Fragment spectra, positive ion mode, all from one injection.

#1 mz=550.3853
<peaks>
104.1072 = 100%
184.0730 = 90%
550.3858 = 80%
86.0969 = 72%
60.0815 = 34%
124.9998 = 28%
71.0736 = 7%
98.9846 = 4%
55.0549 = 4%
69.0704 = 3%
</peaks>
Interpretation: LPC 20:1, C28H56NO7P, [M+H]+; lysophosphatidylcholine by its class-specific fragments. The chain is known only by its carbons and double bonds. It comes off at 13.2 min.
Assigned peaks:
550.3858 C28H57NO7P+ (precursor)
184.0730 C5H15NO4P+
124.9998 C2H6O4P+
104.1072 C5H14NO+
86.0969 C5H12N+
60.0815 C3H10N+

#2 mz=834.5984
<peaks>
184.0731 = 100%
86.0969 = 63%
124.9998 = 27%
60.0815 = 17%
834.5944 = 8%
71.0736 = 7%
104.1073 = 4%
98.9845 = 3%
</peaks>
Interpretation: Level 3: PC 40:6 | C48H84NO8P | [M+H]+. Only the total of carbons and double bonds is known. It comes off at 13.6 min.
Assigned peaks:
834.5944 C48H85NO8P+ (precursor)
184.0731 C5H15NO4P+
124.9998 C2H6O4P+
104.1073 C5H14NO+
86.0969 C5H12N+
60.0815 C3H10N+

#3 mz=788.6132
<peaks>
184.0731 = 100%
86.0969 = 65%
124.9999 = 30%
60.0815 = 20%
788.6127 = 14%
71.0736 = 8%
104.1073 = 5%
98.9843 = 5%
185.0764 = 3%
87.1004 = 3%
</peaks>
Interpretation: PC 36:1, C44H86NO8P, [M+H]+; phosphatidylcholine by its class-specific fragments. It comes off at 13.6 min.
Assigned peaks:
788.6127 C44H87NO8P+ (precursor)
184.0731 C5H15NO4P+
124.9999 C2H6O4P+
104.1073 C5H14NO+
98.9843 H4O4P+
86.0969 C5H12N+
60.0815 C3H10N+

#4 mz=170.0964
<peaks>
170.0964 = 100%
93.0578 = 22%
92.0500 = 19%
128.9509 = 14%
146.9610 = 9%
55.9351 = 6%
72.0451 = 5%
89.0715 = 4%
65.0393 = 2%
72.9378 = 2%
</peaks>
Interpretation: The ion is C12H12N+. Likely class: Benzene and substituted derivatives. It comes off at 14.0 min.
Assigned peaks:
170.0964 C12H12N+ (precursor)
93.0578 C6H7N+•
92.0500 C6H6N+
65.0393 C5H5+

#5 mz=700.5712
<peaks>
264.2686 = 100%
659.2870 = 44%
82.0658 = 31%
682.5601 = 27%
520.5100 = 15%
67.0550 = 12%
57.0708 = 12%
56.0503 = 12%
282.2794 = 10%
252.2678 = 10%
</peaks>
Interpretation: Lipid: HexCer 18:1;O2/16:0 (C40H77NO8, [M+H]+). It comes off at 14.0 min.
Assigned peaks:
682.5601 C40H76NO7+
520.5100 C34H66NO2+
282.2794 C18H36NO+
264.2686 C18H34N+
82.0658 C5H8N+
67.0550 C5H7+
57.0708 C4H9+
56.0503 C3H6N+

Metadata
Species: Mus musculus
Instrument: Q Exactive
Preparation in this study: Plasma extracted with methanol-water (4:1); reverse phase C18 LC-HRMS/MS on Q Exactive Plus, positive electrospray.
This injection: treatment: prebiotic; health: healthy; method: C18 positive, Q Exactive Plus; extract: methanol-water (4:1); material: blood plasma; strain: C57Bl/6j
Title: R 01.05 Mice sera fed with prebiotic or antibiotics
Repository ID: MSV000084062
